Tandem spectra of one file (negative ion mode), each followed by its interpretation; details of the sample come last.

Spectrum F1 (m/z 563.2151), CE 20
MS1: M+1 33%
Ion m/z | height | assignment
101.0236 | 45 | C4H5O3-
133.0327 | 56 | 
135.0454 | 46 | C8H7O2-
161.0244 | 999 | C9H5O3-
162.0292 | 52 | 
179.0328 | 158 | 
221.0439 | 44 | 
281.0703 | 55 | 
563.2133 | 469 | C28H35O12- (precursor)
Interpretation: Ion C28H35O12-, likely [M-H]- of C28H36O12; structure open. RT = 16 s

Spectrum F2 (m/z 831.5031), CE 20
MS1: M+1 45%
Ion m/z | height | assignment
152.9950 | 44 | C3H6O5P-
153.0065 | 14 | 
223.0019 | 34 | C6H8O7P-
241.0129 | 174 | C6H10O8P-
255.2320 | 276 | C16H31O2-
256.2325 | 45 | 
277.2155 | 183 | 
278.2160 | 36 | 
297.0396 | 38 | 
391.2288 | 97 | 
392.2458 | 12 | 
553.2791 | 65 | C25H46O11P-
571.2845 | 27 | 
831.5068 | 999 | C43H76O13P- (precursor)
Interpretation: Fragments are those of a phosphatidylinositol. Mass fits PI 16:0_18:3, C43H77O13P, as [M-H]-. Double-bond positions are not determined. RT = 216 s

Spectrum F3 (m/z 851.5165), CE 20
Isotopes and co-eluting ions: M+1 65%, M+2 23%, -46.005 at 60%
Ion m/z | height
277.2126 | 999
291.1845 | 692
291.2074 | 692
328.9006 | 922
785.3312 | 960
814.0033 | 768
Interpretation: No confident match or formula. RT = 179 s

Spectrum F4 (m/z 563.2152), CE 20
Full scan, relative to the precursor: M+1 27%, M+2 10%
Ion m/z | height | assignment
133.0323 | 41 | 
135.0440 | 58 | 
161.0238 | 999 | C9H5O3-
179.0369 | 167 | 
281.0641 | 41 | 
563.2129 | 477 | C28H35O12- (precursor)
Interpretation: Ion C28H35O12-, likely [M-H]- of C28H36O12; structure open. RT = 17 s

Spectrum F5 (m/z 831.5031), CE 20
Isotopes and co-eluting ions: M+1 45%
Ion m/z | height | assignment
152.9953 | 55 | C3H6O5P-
222.9968 | 63 | 
241.0105 | 165 | 
255.2325 | 228 | C16H31O2-
256.2386 | 45 | 
277.2189 | 239 | C18H29O2-
278.2230 | 41 | 
297.0435 | 29 | 
391.2252 | 107 | C19H36O6P-
392.2287 | 20 | 
553.2766 | 78 | C25H46O11P-
554.2752 | 23 | 
571.3005 | 32 | 
831.5052 | 999 | C43H76O13P- (precursor)
Interpretation: Lipid: PI 16:0_18:3 (C43H77O13P, [M-H]-). RT = 215 s

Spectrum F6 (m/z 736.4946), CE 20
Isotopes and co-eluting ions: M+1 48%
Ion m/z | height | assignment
152.9933 | 82 | 
277.2184 | 797 | C18H29O2-
278.2192 | 149 | 
279.2349 | 999 | C18H31O2-
280.2199 | 62 | 
280.2397 | 209 | 
325.3110 | 87 | C21H41O2-
736.4959 | 539 | C41H71NO8P- (precursor)
Interpretation: Ion C41H71NO8P-, likely [M-H]- of C41H72NO8P; structure open. Class: Glycerophospholipids. RT = 200 s

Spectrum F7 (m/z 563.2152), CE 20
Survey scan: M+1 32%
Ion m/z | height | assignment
133.0236 | 44 | 
135.0449 | 76 | C8H7O2-
161.0245 | 999 | C9H5O3-
162.0276 | 143 | 
179.0380 | 155 | 
244.0332 | 52 | 
395.0343 | 121 | 
563.2184 | 625 | C28H35O12- (precursor)
Interpretation: Ion C28H35O12-, likely [M-H]- of C28H36O12; structure open. RT = 20 s

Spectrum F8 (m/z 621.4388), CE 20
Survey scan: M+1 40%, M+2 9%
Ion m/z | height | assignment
158.9759 | 83 | 
176.8426 | 124 | 
191.0486 | 83 | 
258.8935 | 161 | 
575.4351 | 999 | C35H59O6- (CH2O2 lost)
621.4321 | 83 | C36H61O8- (precursor)
Interpretation: Composition C36H61O8-; not identified further. RT = 202 s

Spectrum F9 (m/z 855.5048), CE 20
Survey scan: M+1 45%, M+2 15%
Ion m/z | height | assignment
153.0001 | 98 | 
241.0089 | 290 | 
277.2162 | 363 | C18H29O2-
278.2185 | 59 | 
279.2342 | 403 | C18H31O2-
280.2406 | 81 | 
297.0467 | 63 | 
413.2219 | 83 | 
415.2232 | 78 | 
575.2630 | 82 | C27H44O11P-
577.2859 | 59 | 
578.2888 | 29 | 
673.6335 | 36 | 
855.5038 | 999 | C45H76O13P- (precursor)
Interpretation: Composition C45H76O13P-; not identified further. Class: Glycerophospholipids. RT = 206 s

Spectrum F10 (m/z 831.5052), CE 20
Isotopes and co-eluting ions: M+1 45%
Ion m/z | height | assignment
152.9946 | 74 | 
223.0070 | 26 | 
241.0118 | 194 | C6H10O8P-
255.2317 | 277 | C16H31O2-
256.2403 | 45 | 
259.0204 | 23 | 
277.2176 | 285 | C18H29O2-
297.0422 | 14 | C16H9O6-
391.2185 | 112 | 
413.2169 | 25 | C21H33O8-
553.2794 | 110 | C25H46O11P-
554.3010 | 14 | 
571.2971 | 15 | 
831.5058 | 999 | C43H76O13P- (precursor)
Interpretation: Lipid: PI 16:0_18:3 (C43H77O13P, [M-H]-). RT = 217 s

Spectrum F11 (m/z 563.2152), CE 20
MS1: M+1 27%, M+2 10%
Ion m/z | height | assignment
133.0322 | 42 | 
135.0406 | 58 | 
161.0236 | 999 | C9H5O3-
162.0295 | 103 | 
179.0360 | 94 | C9H7O4-
221.0435 | 52 | 
563.2139 | 509 | C28H35O12- (precursor)
Interpretation: Ion C28H35O12-, likely [M-H]- of C28H36O12; structure open. RT = 17 s

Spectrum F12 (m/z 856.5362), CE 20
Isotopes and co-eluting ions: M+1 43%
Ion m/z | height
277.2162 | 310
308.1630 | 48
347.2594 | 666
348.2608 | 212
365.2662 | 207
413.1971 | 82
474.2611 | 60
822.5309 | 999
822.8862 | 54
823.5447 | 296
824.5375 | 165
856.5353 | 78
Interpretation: No annotation. RT = 175 s

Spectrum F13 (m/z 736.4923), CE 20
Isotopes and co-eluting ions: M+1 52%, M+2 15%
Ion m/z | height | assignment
277.2177 | 931 | C18H29O2-
278.2223 | 157 | 
279.2339 | 999 | C18H31O2-
280.2407 | 90 | 
736.4970 | 346 | C41H71NO8P- (precursor)
Interpretation: Ion C41H71NO8P-, likely [M-H]- of C41H72NO8P; structure open. Class: Glycerophospholipids. RT = 201 s

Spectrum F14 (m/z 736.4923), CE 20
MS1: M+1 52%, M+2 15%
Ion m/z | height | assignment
152.9927 | 88 | 
277.2181 | 593 | C18H29O2-
278.2220 | 94 | 
279.2344 | 999 | C18H31O2-
280.2428 | 139 | 
484.2656 | 42 | 
702.2983 | 52 | 
736.4893 | 604 | C41H71NO8P- (precursor)
Interpretation: Lipid PE 36:5 (C41H72NO8P, [M-H]-); chains and positions are not fixed. RT = 201 s

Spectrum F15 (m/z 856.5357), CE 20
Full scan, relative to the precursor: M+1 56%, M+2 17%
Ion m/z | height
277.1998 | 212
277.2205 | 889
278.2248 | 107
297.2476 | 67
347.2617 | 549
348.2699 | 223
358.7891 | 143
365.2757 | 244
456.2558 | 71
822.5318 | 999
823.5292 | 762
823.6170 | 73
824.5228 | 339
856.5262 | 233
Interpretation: Unknown. RT = 177 s

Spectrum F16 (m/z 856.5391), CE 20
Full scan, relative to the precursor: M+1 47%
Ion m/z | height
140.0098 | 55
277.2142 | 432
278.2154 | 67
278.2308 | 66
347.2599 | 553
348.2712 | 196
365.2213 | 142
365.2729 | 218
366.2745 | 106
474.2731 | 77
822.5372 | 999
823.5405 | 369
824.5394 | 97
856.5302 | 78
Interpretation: No annotation. RT = 175 s

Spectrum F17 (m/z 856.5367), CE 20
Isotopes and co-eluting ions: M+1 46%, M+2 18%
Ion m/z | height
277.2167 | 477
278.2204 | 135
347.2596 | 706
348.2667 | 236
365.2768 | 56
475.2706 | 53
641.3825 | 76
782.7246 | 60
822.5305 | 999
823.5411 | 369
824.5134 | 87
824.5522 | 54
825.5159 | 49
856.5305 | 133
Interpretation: No confident match or formula. RT = 174 s

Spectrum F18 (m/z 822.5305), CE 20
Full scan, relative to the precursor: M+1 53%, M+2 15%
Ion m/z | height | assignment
277.2180 | 999 | C18H29O2-
278.2202 | 160 | 
502.2971 | 48 | C25H45NO7P-
762.5089 | 496 | C43H73NO8P- (C2H4O2 lost)
763.5107 | 235 | 
764.5104 | 50 | 
822.5292 | 64 | C45H77NO10P- (precursor)
Interpretation: phosphatidylcholine; PC 18:3_18:3; C44H76NO8P; [M+HCOO]-. RT = 216 s

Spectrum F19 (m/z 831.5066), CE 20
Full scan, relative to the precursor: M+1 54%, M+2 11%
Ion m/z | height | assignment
152.9964 | 39 | C3H6O5P-
223.0018 | 45 | C6H8O7P-
241.0128 | 168 | C6H10O8P-
255.2336 | 245 | C16H31O2-
256.2397 | 33 | 
259.0240 | 16 | 
277.2184 | 197 | C18H29O2-
278.2213 | 39 | 
297.0419 | 22 | C16H9O6-
391.2244 | 100 | C19H36O6P-
553.2827 | 87 | C25H46O11P-
571.2924 | 15 | C25H48O12P-
575.2654 | 18 | C27H44O11P-
831.5046 | 999 | C43H76O13P- (precursor)
Interpretation: Lipid: PI 16:0_18:3 (C43H77O13P, [M-H]-). RT = 214 s

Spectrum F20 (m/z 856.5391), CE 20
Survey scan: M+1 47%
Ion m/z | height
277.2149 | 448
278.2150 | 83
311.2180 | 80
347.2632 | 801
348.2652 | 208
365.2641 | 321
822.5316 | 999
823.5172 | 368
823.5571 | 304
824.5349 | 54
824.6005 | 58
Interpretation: No confident match or formula. RT = 175 s

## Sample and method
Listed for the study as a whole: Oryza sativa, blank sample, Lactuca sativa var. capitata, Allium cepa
Mass spectrometer: Waters Xevo G2 Q-Tof
This injection: organism: Cucumis melo; cultivar: Samuki shirouri; tissue: leaf, stem; growth med: soil (promix and vermiculite)
Project: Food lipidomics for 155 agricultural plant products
